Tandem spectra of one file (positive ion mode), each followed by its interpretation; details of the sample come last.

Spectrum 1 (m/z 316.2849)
strong (>30%): 88.0759 106.0864 316.2870 [C18H38NO3+ precursor]
medium (5-30%): 81.0701 [C6H9+] 83.0857 [C6H11+] 85.1015 [C6H13+] 95.0857 [C7H11+] 107.0856 [C8H11+] 109.1012 [C8H13+] 121.1013 [C9H13+ (loss of C9H25NO3)] 123.1168 [C9H15+ (loss of C9H23NO3)] 133.1012 [C10H13+ (loss of C8H25NO3)] 134.0813 217.1947 [C16H25+ (loss of C2H13NO3)] 245.2268 [C18H29+ (loss of H9NO3)] 263.2365 [C18H31O+ (loss of 2 H2O + NH3)] 281.2110 298.2748 [C18H36NO2+ (loss of H2O)] 298.3109
weak (<5%): 93.0699 97.1012 [C7H13+] 111.0804 [C7H11O+] 111.1169 137.1322 [C10H17+ (loss of C8H21NO3)] 147.1171 161.1327 280.2638 [C18H34NO+ (loss of 2 H2O)] 284.2587
Assignment: Composition C18H38NO3+; not identified further. Confidence 1.00. tR 553 s.

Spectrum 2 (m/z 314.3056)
strong (>30%): 296.2951 [C19H38NO+ (loss of H2O)] 314.3075 [C19H40NO2+ precursor]
medium (5-30%): 86.0602 [C4H8NO+] 100.0758 [C5H10NO+]
Assignment: Likely formula C19H39NO2 ([M+H]+, ion C19H40NO2+). Confidence 0.89. tR 572 s.

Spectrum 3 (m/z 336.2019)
strong (>30%): 83.0494 [C5H7O+] 93.0700 [C7H9+] 95.0856 [C7H11+] 99.0442 [C5H7O2+] 111.0805 [C7H11O+] 113.0599 [C6H9O2+]
medium (5-30%): 75.0444 [C3H7O2+] 81.0699 [C6H9+] 83.0858 [C6H11+] 85.0650 [C5H9O+] 89.0599 [C4H9O2+] 91.0544 [C7H7+] 95.0491 [C6H7O+] 97.0650 [C6H9O+] 101.0599 [C5H9O2+] 109.1011 [C8H13+] 113.0959 [C7H13O+] 123.0808 [C8H11O+] 133.0858 [C6H13O3+] 151.0969 [C6H15O4+ (loss of C9H15NO3)] 201.1634 202.1670 319.1903
weak (<5%): 80.9479 85.0284 [C4H5O2+] 90.9769 121.1018
Assignment: Composition C15H30NO7+; not identified further. Confidence 0.97. tR 563 s.

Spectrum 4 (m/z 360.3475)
strong (>30%): 298.3107 [C19H40NO+ (loss of C2H6O2)] 360.3481 [C21H46NO3+ precursor]
medium (5-30%): 88.0760 [C4H10NO+] 91.0544 [C7H7+] 102.0910 [C5H12NO+] 160.0973 227.2010 268.2997 [C18H38N+ (loss of C3H8O3)]
weak (<5%): 81.0699 [C6H9+] 93.0699 [C7H9+] 95.0855 [C7H11+] 97.0645 [C6H9O+] 99.0441 [C5H7O2+] 99.0802 [C6H11O+] 100.0755 [C5H10NO+] 101.0594 [C5H9O2+] 107.0853 109.1010 [C8H13+] 113.0593 [C6H9O2+] 119.0859 121.1007 [C9H13+] 123.0801 123.1168 125.0957 [C8H13O+] 135.1165 [C10H15+] 137.0957 [C9H13O+] 155.1061 [C9H15O2+] 171.1012 189.1109 227.1272 275.2006 279.2315 298.2785 325.2012 342.3349 343.2121
Assignment: Tentative composition C21H46NO3+. Confidence 0.80. tR 576 s.

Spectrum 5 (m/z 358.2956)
strong (>30%): 81.0701 [C6H9+] 83.0857 [C6H11+] 95.0856 [C7H11+] 97.1013 [C7H13+] 99.0442 [C5H7O2+] 109.1013 [C8H13+] 121.1014 [C9H13+] 123.1168 [C9H15+] 147.1170 [C11H15+] 149.0964 [C10H13O+] 245.2266 [C18H29+ (loss of C2H11NO4)] 263.2375 [C18H31O+ (loss of C2H9NO3)] 280.2640 [C18H34NO+ (loss of C2H6O3)]
medium (5-30%): 87.0442 [C4H7O2+] 91.0544 [C7H7+] 93.0700 [C7H9+] 97.0649 [C6H9O+] 100.0758 105.0700 [C8H9+] 107.0858 [C8H11+] 114.0919 119.0858 [C9H11+] 123.0805 [C8H11O+] 133.1013 [C10H13+] 135.1169 [C10H15+] 137.1328 [C10H17+] 149.1328 [C11H17+] 151.1481 [C11H19+] 161.1330 [C12H17+ (loss of C8H23NO4)] 163.1485 [C12H19+ (loss of C8H21NO4)] 165.1274 [C11H17O+ (loss of C9H23NO3)] 165.1639 [C12H21+ (loss of C8H19NO4)] 175.1480 [C13H19+ (loss of C7H21NO4)] 179.1795 [C13H23+ (loss of C7H17NO4)] 189.1638 [C14H21+ (loss of C6H19NO4)] 269.1385
Assignment: Tentative composition C20H40NO4+. Confidence 0.81. tR 584 s.

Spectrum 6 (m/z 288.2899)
strong (>30%): 270.2792 [C17H36NO+ (loss of H2O)] 288.2909 [C17H38NO2+ precursor]
medium (5-30%): 88.0759 [C4H10NO+] 95.0857 [C7H11+ (loss of C10H27NO2)] 106.0864 [C4H12NO2+ (loss of C13H26)] 240.2696 [C16H34N+ (loss of CH4O2)]
weak (<5%): 81.0701 [C6H9+] 83.0858 [C6H11+] 85.1012 [C6H13+] 90.9768 97.1015 [C7H13+ (loss of C10H25NO2)] 109.1014 [C8H13+ (loss of C9H25NO2)] 111.1170 [C8H15+ (loss of C9H23NO2)] 113.0599 123.1169 220.9350 226.2529 227.2014 242.2490 [C15H32NO+ (loss of C2H6O)] 252.2700 270.2445
Assignment: Composition C17H38NO2+; not identified further. Confidence 1.00. tR 559 s.
Possible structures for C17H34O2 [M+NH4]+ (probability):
  FA 17:0, CCCCCCCCCCCCCCCCC(=O)O, p=30%
  other, p=70%

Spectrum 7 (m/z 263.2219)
strong (>30%): 89.0599
medium (5-30%): 133.0861 151.0967 [C6H15O4+ (loss of C8H16)]
weak (<5%): 107.0704
Assignment: Composition C14H31O4+; not identified further. Confidence 1.00. tR 565 s.

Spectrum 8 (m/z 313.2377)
strong (>30%): 95.0856 [C7H11+] 109.1013 [C8H13+] 123.1168 [C9H15+ (loss of C9H18O4)] 268.2640
medium (5-30%): 81.0702 [C6H9+] 83.0856 [C6H11+] 91.0543 [C7H7+] 97.0648 [C6H9O+] 97.1013 [C7H13+] 107.0853 [C8H11+] 111.0801 [C7H11O+] 111.1170 [C8H15+] 115.0755 [C6H11O2+ (loss of C12H22O2)] 121.1013 [C9H13+ (loss of C9H20O4)] 123.0807 [C8H11O+ (loss of C10H22O3)] 125.0959 [C8H13O+ (loss of C10H20O3)] 127.1117 [C8H15O+ (loss of C10H18O3)] 133.1012 [C10H13+ (loss of C8H20O4)] 135.1168 [C10H15+ (loss of C8H18O4)] 137.0959 [C9H13O+ (loss of C9H20O3)] 137.1325 [C10H17+ (loss of C8H16O4)] 139.1120 [C9H15O+ (loss of C9H18O3)] 143.1070 [C8H15O2+ (loss of C10H18O2)] 149.0231 149.1329 [C11H17+ (loss of C7H16O4)] 151.1481 [C11H19+ (loss of C7H14O4)] 153.1273 [C10H17O+ (loss of C8H16O3)] 161.1325 [C12H17+ (loss of C6H16O4)] 171.1016 [C9H15O3+ (loss of C9H18O)] 191.1794 [C14H23+ (loss of C4H10O4)] 207.2105 [C15H27+ (loss of C3H6O4)] 231.2114 [C17H27+ (loss of CH6O4)] 249.2214 [C17H29O+ (loss of CH2O2 + H2O)] 277.2173 [C18H29O2+ (loss of 2 H2O)] 295.2271 [C18H31O3+ (loss of H2O)] 313.2397 [C18H33O4+ precursor]
Assignment: Composition C18H33O4+; not identified further. Confidence 1.00. tR 572 s.

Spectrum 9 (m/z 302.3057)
strong (>30%): 88.0759 106.0864 284.2951 [C18H38NO+ (loss of H2O)] 302.3060 [C18H40NO2+ precursor]
medium (5-30%): 81.0700 [C6H9+] 83.0858 [C6H11+] 85.1014 [C6H13+] 95.0857 [C7H11+] 97.1014 [C7H13+] 109.1013 [C8H13+ (loss of C10H27NO2)] 241.2164 254.2846 [C17H36N+ (loss of CH4O2)] 266.2843 [C18H36N+ (loss of 2 H2O)]
weak (<5%): 123.1170 [C9H15+ (loss of C9H25NO2)] 144.1021 240.2688 [C16H34N+ (loss of C2H6O2)] 257.0998
Assignment: Composition C18H40NO2+; not identified further. Confidence 1.00. tR 575 s.

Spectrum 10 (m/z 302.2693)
strong (>30%): 88.0759 [C4H10NO+] 106.0864 [C4H12NO2+ (loss of C13H24O)] 241.2165 [C15H29O2+ (loss of C2H7NO)] 302.2695 [C17H36NO3+ precursor]
medium (5-30%): 85.1014 [C6H13+] 249.1853 284.2951 285.2062
weak (<5%): 284.2590 [C17H34NO2+ (loss of H2O)]
Assignment: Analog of Lauryl diethanolamide (CCCCCCCCCCCC(=O)N(CCO)CCO); mass difference +14.0157, +CH2. Formula C17H35NO3, [M+H]+. Treat the relationship as a lead only. tR 577 s.

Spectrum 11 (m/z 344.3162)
strong (>30%): 308.2952 [C20H38NO+ (loss of 2 H2O)]
medium (5-30%): 81.0702 [C6H9+] 95.0857 [C7H11+] 109.1012 [C8H13+] 123.1169 [C9H15+] 137.0963 [C9H13O+] 151.1121 [C10H15O+ (loss of C10H27NO2)] 241.2345 278.2845 [C19H36N+ (loss of CH6O3)] 288.2695 290.2847 [C20H36N+ (loss of 3 H2O)] 306.2791 326.3051 [C20H40NO2+ (loss of H2O)]
weak (<5%): 83.0857 93.0700 95.0492 107.0856 [C8H11+] 113.0598 121.1012 [C9H13+] 123.0802 [C8H11O+] 133.1011
Assignment: Likely formula C20H41NO3 ([M+H]+, ion C20H42NO3+). Confidence 0.96. tR 561 s.

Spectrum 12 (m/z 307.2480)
strong (>30%): 89.0598 [C4H9O2+] 133.0861 [C6H13O3+ (loss of C10H22O2)]
medium (5-30%): 90.9769 107.0703 [C4H11O3+] 151.0971 [C6H15O4+ (loss of C10H20O)] 177.1124 [C8H17O4+ (loss of C8H18O)] 195.1229 [C8H19O5+ (loss of C8H16)]
weak (<5%): 105.0337 123.0805 201.1846 [C12H25O2+ (loss of C4H10O3)] 249.1834 289.1799
Assignment: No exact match. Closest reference: Tetraethyleneglycol monobutyl ether, CCCCOCCOCCOCCOCCO ([M+H]+ 251.1853), shifted by +56.0626 (+C4H8). Formula C16H34O5, [M+H]+. The link is tentative. tR 568 s.

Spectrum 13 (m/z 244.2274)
strong (>30%): 95.0857 [C7H11+ (loss of C7H19NO2)] 109.1014 [C8H13+ (loss of C6H17NO2)] 135.1170 149.1328 [C11H17+ (loss of C3H13NO2)] 151.1484 [C11H19+ (loss of C3H11NO2)] 191.1797 [C14H23+ (loss of 2 H2O + NH3)] 227.2009 [C14H27O2+ (loss of NH3)]
medium (5-30%): 81.0702 [C6H9+ (loss of C8H21NO2)] 83.0858 [C6H11+ (loss of C8H19NO2)] 85.0650 [C5H9O+ (loss of C9H21NO)] 93.0701 [C7H9+ (loss of C7H21NO2)] 97.1014 [C7H13+ (loss of C7H17NO2)] 99.0806 [C6H11O+ (loss of C8H19NO)] 107.0856 [C8H11+ (loss of C6H19NO2)] 107.9671 121.1013 [C9H13+ (loss of C5H17NO2)] 123.1170 [C9H15+ (loss of C5H15NO2)] 127.1118 [C8H15O+ (loss of C6H15NO)] 139.1122 165.1642 [C12H21+ (loss of C2H9NO2)] 209.1904 [C14H25O+ (loss of H2O + NH3)] 226.1812
weak (<5%): 111.1169 153.1277 244.2279 [C14H30NO2+ precursor]
Assignment: Composition C14H30NO2+; not identified further. Confidence 1.00. tR 579 s.

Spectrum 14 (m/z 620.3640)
strong (>30%): 125.0964 [C8H13O+] 189.1125 [C9H17O4+] 227.1283 [C12H19O4+] 397.2229 [C21H33O7+] 415.2332 [C21H35O8+]
medium (5-30%): 83.0857 [C6H11+] 97.1013 [C7H13+] 107.0855 [C8H11+] 153.0913 [C9H13O2+] 171.1017 [C9H15O3+] 245.1404 379.2118 549.3051 [C30H45O9+ (loss of H9NO3)] 567.3184 [C30H47O10+ (loss of 2 H2O + NH3)] 585.3297 [C30H49O11+ (loss of H2O + NH3)]
weak (<5%): 79.0544 81.0700 [C6H9+] 83.0493 111.0809 135.0808
Assignment: Tentative composition C30H54NO12+. tR 568 s.

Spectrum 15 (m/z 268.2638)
strong (>30%): 268.2636 [C17H34NO+ precursor]
medium (5-30%): 81.0700 [C6H9+ (loss of C11H25NO)] 90.9772 93.0701 [C7H9+ (loss of C10H25NO)] 95.0856 [C7H11+ (loss of C10H23NO)] 109.1017 [C8H13+ (loss of C9H21NO)] 135.1173 [C10H15+ (loss of C7H19NO)] 177.1115 238.2536 [C16H32N+ (loss of CH2O)] 240.2025
weak (<5%): 79.0545 [C6H7+ (loss of C11H27NO)] 85.0287 133.1004 [C10H13+ (loss of C7H21NO)] 146.1492 159.1157 195.1223 250.2528 [C17H32N+ (loss of H2O)]
Assignment: Composition C17H34NO+; not identified further. Confidence 0.98. tR 550 s.

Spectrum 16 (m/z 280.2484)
strong (>30%): 89.0599 133.0861 151.0967 [C6H15O4+ (loss of C8H19N)] 263.2221 [C14H31O4+ (loss of NH3)]
weak (<5%): 107.0705 [C4H11O3+ (loss of C10H23NO)] 201.1852 [C12H25O2+ (loss of C2H9NO2)]
Assignment: Likely formula C14H30O4 ([M+NH4]+, ion C14H34NO4+). Confidence 0.99. tR 565 s.
Possible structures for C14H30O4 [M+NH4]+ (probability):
  2-[2-(2-octoxyethoxy)ethoxy]ethanol, CCCCCCCCOCCOCCOCCO, p=43%
  other, p=57%

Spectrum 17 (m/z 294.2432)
strong (>30%): 221.1173 276.2325 [C18H30NO+ (loss of H2O)] 294.2435 [C18H32NO2+ precursor]
medium (5-30%): 122.0600 [C7H8NO+ (loss of C11H24O)] 161.0960 [C11H13O+ (loss of C7H19NO)] 165.0545 171.1377 [C10H19O2+ (loss of C8H13N)] 203.1068 276.2628 277.2169 [C18H29O2+ (loss of NH3)]
weak (<5%): 80.9481 90.9768 115.0390 123.0677 179.1069
Assignment: Composition C18H32NO2+; not identified further. Confidence 0.94. tR 555 s.

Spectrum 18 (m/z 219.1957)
strong (>30%): 89.0599 107.0704 [C4H11O3+ (loss of C8H16)]
medium (5-30%): 82.9452 90.9767
weak (<5%): 119.0857 161.1321
Assignment: Likely formula C12H26O3 ([M+H]+, ion C12H27O3+). Confidence 0.92. tR 564 s.

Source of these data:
Source given for the study: Ocean Environmental Samples
Mass spectrometer: Q Exactive
Method: Q Exactive LC-MS
Dataset: 220420 PlumesBlooms EnvMetabOrbi
MassIVE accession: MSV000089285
